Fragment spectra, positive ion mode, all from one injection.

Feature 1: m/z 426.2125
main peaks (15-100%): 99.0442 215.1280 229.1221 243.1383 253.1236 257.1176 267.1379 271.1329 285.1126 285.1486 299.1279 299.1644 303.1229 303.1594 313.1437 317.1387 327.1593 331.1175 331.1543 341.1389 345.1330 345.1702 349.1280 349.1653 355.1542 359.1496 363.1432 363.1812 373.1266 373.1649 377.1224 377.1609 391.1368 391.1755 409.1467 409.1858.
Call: C21H32NO8+; most likely C21H28O8 as [M+NH4]+. No structure assigned. (p = 0.94). Retention time: 6.2 min.
Peaks: 409.1858: C21H29O8+ loss of NH3 | 391.1755: C21H27O7+ loss of H2O + NH3 | 377.1609: C20H25O7+ loss of CH7NO | 373.1649: C21H25O6+ loss of 2 H2O + NH3 | 363.1812: C20H27O6+ loss of CH5NO2 | 363.1432: C19H23O7+ loss of C2H9NO | 359.1496: C20H23O6+ loss of CH9NO2 | 355.1542: C21H23O5+ loss of H9NO3 | 349.1653: C19H25O6+ loss of C2H7NO2 | 349.1280: C18H21O7+ loss of C3H11NO | 345.1702: C20H25O5+ loss of CH7NO3 | 345.1330: C19H21O6+ loss of C2H11NO2 | 341.1389: C20H21O5+ loss of CH11NO3 | 331.1543: C19H23O5+ loss of C2H9NO3 | 331.1175: C18H19O6+ loss of C3H13NO2 | 327.1593: C20H23O4+ loss of CH9NO4 | 317.1387: C18H21O5+ | 313.1437: C19H21O4+ | 303.1594: C18H23O4+ | 299.1644: C19H23O3+ | 299.1279: C18H19O4+ | 285.1486: C18H21O3+ | 267.1379: C18H19O2+ | 243.1383: C16H19O2+ | 229.1221: C15H17O2+ | 215.1280: C11H19O4+ | 99.0442: C5H7O2+

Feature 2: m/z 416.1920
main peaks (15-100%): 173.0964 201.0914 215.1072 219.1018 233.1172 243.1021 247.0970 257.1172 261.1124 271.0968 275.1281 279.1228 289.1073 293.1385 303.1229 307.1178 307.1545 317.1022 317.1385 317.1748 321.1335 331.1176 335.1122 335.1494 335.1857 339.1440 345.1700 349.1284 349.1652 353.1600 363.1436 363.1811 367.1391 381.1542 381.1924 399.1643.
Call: C19H30NO9+; most likely C19H26O9 as [M+NH4]+. No structure assigned. (p = 0.99). Retention time: 6.2 min.
Peaks: 399.1643: C19H27O9+ loss of NH3 | 381.1542: C19H25O8+ loss of H2O + NH3 | 367.1391: C18H23O8+ loss of CH7NO | 363.1436: C19H23O7+ loss of 2 H2O + NH3 | 353.1600: C18H25O7+ loss of CH5NO2 | 349.1284: C18H21O7+ loss of CH9NO2 | 339.1440: C17H23O7+ loss of C2H7NO2 | 335.1494: C18H23O6+ loss of CH7NO3 | 335.1122: C17H19O7+ loss of C2H11NO2 | 331.1176: C18H19O6+ loss of CH11NO3 | 321.1335: C17H21O6+ loss of C2H9NO3 | 317.1385: C18H21O5+ loss of CH9NO4 | 317.1022: C17H17O6+ loss of C2H13NO3 | 307.1545: C17H23O5+ | 307.1178: C16H19O6+ | 303.1229: C17H19O5+ | 293.1385: C16H21O5+ | 289.1073: C16H17O5+ | 279.1228: C15H19O5+ | 275.1281: C16H19O4+ | 271.0968: C16H15O4+ | 257.1172: C16H17O3+ | 233.1172: C14H17O3+ | 219.1018: C13H15O3+ | 215.1072: C14H15O2+ | 201.0914: C13H13O2+ | 173.0964: C12H13O+

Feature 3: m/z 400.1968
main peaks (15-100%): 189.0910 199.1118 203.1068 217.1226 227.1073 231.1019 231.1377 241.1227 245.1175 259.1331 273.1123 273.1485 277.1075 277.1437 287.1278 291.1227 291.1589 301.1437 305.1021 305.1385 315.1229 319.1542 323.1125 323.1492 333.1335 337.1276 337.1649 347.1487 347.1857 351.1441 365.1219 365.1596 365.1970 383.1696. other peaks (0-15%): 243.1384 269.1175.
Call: C19H30NO8+; most likely C19H26O8 as [M+NH4]+. No structure assigned. (p = 0.98). Retention time: 6.2 min.
Peaks: 383.1696: C19H27O8+ loss of NH3 | 365.1596: C19H25O7+ loss of H2O + NH3 | 351.1441: C18H23O7+ loss of CH7NO | 347.1487: C19H23O6+ loss of 2 H2O + NH3 | 337.1649: C18H25O6+ loss of CH5NO2 | 337.1276: C17H21O7+ loss of C2H9NO | 333.1335: C18H21O6+ loss of CH9NO2 | 323.1492: C17H23O6+ loss of C2H7NO2 | 323.1125: C16H19O7+ loss of C3H11NO | 319.1542: C18H23O5+ loss of CH7NO3 | 315.1229: C18H19O5+ loss of CH11NO3 | 305.1385: C17H21O5+ loss of C2H9NO3 | 305.1021: C16H17O6+ loss of C3H13NO2 | 301.1437: C18H21O4+ loss of CH9NO4 | 291.1589: C17H23O4+ | 291.1227: C16H19O5+ | 287.1278: C17H19O4+ | 277.1437: C16H21O4+ | 273.1485: C17H21O3+ | 273.1123: C16H17O4+ | 269.1175: C17H17O3+ | 259.1331: C16H19O3+ | 243.1384: C16H19O2+ | 241.1227: C16H17O2+ | 231.1377: C15H19O2+ | 217.1226: C14H17O2+ | 203.1068: C13H15O2+ | 199.1118: C14H15O+ | 189.0910: C12H13O2+

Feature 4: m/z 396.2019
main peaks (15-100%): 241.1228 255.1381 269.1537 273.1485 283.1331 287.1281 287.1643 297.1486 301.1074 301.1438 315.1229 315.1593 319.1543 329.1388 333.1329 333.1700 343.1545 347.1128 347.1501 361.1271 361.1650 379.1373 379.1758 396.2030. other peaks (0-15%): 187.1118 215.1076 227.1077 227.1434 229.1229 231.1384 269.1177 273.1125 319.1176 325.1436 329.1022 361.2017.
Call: C20H30NO7+; most likely C20H26O7 as [M+NH4]+. No structure assigned. (p = 0.97). Retention time: 6.2 min.
Peaks: 396.2030: precursor | 379.1758: C20H27O7+ loss of NH3 | 361.1650: C20H25O6+ loss of H2O + NH3 | 347.1501: C19H23O6+ loss of CH7NO | 343.1545: C20H23O5+ loss of 2 H2O + NH3 | 333.1700: C19H25O5+ loss of CH5NO2 | 333.1329: C18H21O6+ loss of C2H9NO | 329.1388: C19H21O5+ loss of CH9NO2 | 325.1436: C20H21O4+ loss of H9NO3 | 319.1543: C18H23O5+ loss of C2H7NO2 | 319.1176: C17H19O6+ loss of C3H11NO | 315.1593: C19H23O4+ loss of CH7NO3 | 315.1229: C18H19O5+ loss of C2H11NO2 | 301.1438: C18H21O4+ loss of C2H9NO3 | 301.1074: C17H17O5+ loss of C3H13NO2 | 297.1486: C19H21O3+ loss of CH9NO4 | 287.1643: C18H23O3+ | 287.1281: C17H19O4+ | 283.1331: C18H19O3+ | 273.1485: C17H21O3+ | 269.1537: C18H21O2+ | 269.1177: C17H17O3+ | 255.1381: C17H19O2+ | 231.1384: C15H19O2+ | 229.1229: C15H17O2+ | 227.1434: C16H19O+ | 215.1076: C14H15O2+ | 187.1118: C13H15O+

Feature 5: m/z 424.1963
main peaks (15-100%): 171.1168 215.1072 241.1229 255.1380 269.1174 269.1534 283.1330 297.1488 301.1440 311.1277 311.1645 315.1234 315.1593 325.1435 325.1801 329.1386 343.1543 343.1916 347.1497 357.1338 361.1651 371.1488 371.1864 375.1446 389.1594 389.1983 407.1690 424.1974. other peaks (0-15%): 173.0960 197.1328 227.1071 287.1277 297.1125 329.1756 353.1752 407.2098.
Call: C21H30NO8+; most likely C21H26O8 as [M+NH4]+. No structure assigned. (p = 0.96). Retention time: 6.2 min.
Peaks: 424.1974: precursor | 389.1594: C21H25O7+ loss of H2O + NH3 | 375.1446: C20H23O7+ loss of CH7NO | 371.1488: C21H23O6+ loss of 2 H2O + NH3 | 361.1651: C20H25O6+ loss of CH5NO2 | 357.1338: C20H21O6+ loss of CH9NO2 | 347.1497: C19H23O6+ loss of C2H7NO2 | 343.1543: C20H23O5+ loss of CH7NO3 | 329.1756: C20H25O4+ loss of CH5NO4 | 329.1386: C19H21O5+ loss of C2H9NO3 | 325.1435: C20H21O4+ loss of CH9NO4 | 315.1593: C19H23O4+ | 315.1234: C18H19O5+ | 311.1645: C20H23O3+ | 311.1277: C19H19O4+ | 301.1440: C18H21O4+ | 297.1488: C19H21O3+ | 297.1125: C18H17O4+ | 287.1277: C17H19O4+ | 283.1330: C18H19O3+ | 269.1534: C18H21O2+ | 255.1380: C17H19O2+ | 241.1229: C16H17O2+ | 227.1071: C15H15O2+ | 215.1072: C14H15O2+ | 197.1328: C15H17+ | 173.0960: C12H13O+ | 171.1168: C13H15+

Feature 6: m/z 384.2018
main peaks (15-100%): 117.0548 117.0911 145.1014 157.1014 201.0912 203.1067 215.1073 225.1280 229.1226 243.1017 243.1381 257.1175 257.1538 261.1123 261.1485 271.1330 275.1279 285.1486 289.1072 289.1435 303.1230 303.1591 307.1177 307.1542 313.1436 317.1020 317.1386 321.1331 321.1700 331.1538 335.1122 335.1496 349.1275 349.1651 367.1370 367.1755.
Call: C19H30NO7+; most likely C19H26O7 as [M+NH4]+. No structure assigned. (p = 0.98). Retention time: 6.2 min.
Peaks: 367.1755: C19H27O7+ loss of NH3 | 349.1651: C19H25O6+ loss of H2O + NH3 | 335.1496: C18H23O6+ loss of CH7NO | 331.1538: C19H23O5+ loss of 2 H2O + NH3 | 321.1700: C18H25O5+ loss of CH5NO2 | 321.1331: C17H21O6+ loss of C2H9NO | 317.1386: C18H21O5+ loss of CH9NO2 | 313.1436: C19H21O4+ loss of H9NO3 | 307.1542: C17H23O5+ loss of C2H7NO2 | 307.1177: C16H19O6+ loss of C3H11NO | 303.1591: C18H23O4+ loss of CH7NO3 | 303.1230: C17H19O5+ loss of C2H11NO2 | 289.1435: C17H21O4+ loss of C2H9NO3 | 289.1072: C16H17O5+ loss of C3H13NO2 | 285.1486: C18H21O3+ loss of CH9NO4 | 275.1279: C16H19O4+ | 271.1330: C17H19O3+ | 261.1485: C16H21O3+ | 257.1538: C17H21O2+ | 257.1175: C16H17O3+ | 243.1381: C16H19O2+ | 225.1280: C16H17O+ | 203.1067: C13H15O2+ | 201.0912: C13H13O2+ | 157.1014: C12H13+ | 145.1014: C11H13+ | 117.0911: C6H13O2+ | 117.0548: C5H9O3+

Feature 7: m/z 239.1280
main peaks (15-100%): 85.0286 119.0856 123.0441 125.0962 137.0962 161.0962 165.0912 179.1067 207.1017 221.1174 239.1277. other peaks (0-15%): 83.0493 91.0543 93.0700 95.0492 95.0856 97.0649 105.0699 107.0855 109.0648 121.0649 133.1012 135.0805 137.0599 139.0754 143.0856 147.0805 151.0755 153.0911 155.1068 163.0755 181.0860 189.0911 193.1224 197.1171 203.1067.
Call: C13H19O4+; most likely C13H18O4 as [M+H]+. No structure assigned. (p = 0.85). Retention time: 6.2 min.
Peaks: 239.1277: precursor | 221.1174: C13H17O3+ loss of H2O | 207.1017: C12H15O3+ loss of CH4O | 203.1067: C13H15O2+ loss of 2 H2O | 197.1171: C11H17O3+ loss of C2H2O | 193.1224: C12H17O2+ loss of CH2O2 | 189.0911: C12H13O2+ loss of CH6O2 | 181.0860: C10H13O3+ loss of C3H6O | 179.1067: C11H15O2+ loss of C2H4O2 | 165.0912: C10H13O2+ loss of C3H6O2 | 163.0755: C10H11O2+ loss of C3H8O2 | 161.0962: C11H13O+ loss of C2H6O3 | 155.1068: C9H15O2+ loss of C4H4O2 | 153.0911: C9H13O2+ loss of C4H6O2 | 151.0755: C9H11O2+ loss of C4H8O2 | 147.0805: C10H11O+ loss of C3H8O3 | 143.0856: C11H11+ loss of C2H8O4 | 139.0754: C8H11O2+ | 137.0962: C9H13O+ | 137.0599: C8H9O2+ | 135.0805: C9H11O+ | 125.0962: C8H13O+ | 123.0441: C7H7O2+ | 121.0649: C8H9O+ | 119.0856: C9H11+ | 109.0648: C7H9O+ | 107.0855: C8H11+ | 105.0699: C8H9+ | 97.0649: C6H9O+ | 95.0856: C7H11+ | 95.0492: C6H7O+ | 93.0700: C7H9+ | 91.0543: C7H7+ | 85.0286: C4H5O2+ | 83.0493: C5H7O+

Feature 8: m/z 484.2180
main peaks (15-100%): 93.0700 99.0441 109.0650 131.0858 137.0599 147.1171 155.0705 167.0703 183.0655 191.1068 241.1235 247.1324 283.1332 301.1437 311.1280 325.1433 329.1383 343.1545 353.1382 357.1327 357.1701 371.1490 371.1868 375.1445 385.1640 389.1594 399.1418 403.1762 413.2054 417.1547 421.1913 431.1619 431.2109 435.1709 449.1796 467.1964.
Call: The ion is C23H34NO10+. (p = 0.99). Retention time: 6.3 min.
Peaks: 417.1547: C22H25O8+ loss of CH9NO2 | 413.2054: C20H31NO8+• | 403.1762: C22H27O7+ loss of CH7NO3 | 389.1594: C21H25O7+ loss of C2H9NO3 | 385.1640: C22H25O6+ loss of CH9NO4 | 375.1445: C20H23O7+ | 371.1868: C22H27O5+ | 371.1490: C21H23O6+ | 357.1701: C21H25O5+ | 357.1327: C20H21O6+ | 353.1382: C21H21O5+ | 343.1545: C20H23O5+ | 325.1433: C20H21O4+ | 301.1437: C18H21O4+ | 247.1324: C15H19O3+ | 241.1235: C16H17O2+ | 191.1068: C12H15O2+ | 183.0655: C9H11O4+ | 167.0703: C9H11O3+ | 155.0705: C8H11O3+ | 147.1171: C11H15+ | 137.0599: C8H9O2+ | 131.0858: C10H11+ | 109.0650: C7H9O+ | 99.0441: C5H7O2+ | 93.0700: C7H9+

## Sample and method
Source given for the study: Ocean Environmental Samples
Mass spectrometer: Q Exactive
Sample: method: Q Exactive; setting: ocean, CCE P2107 cruise
Project: 220420 CCEP2107JA EnvMetabOrbi
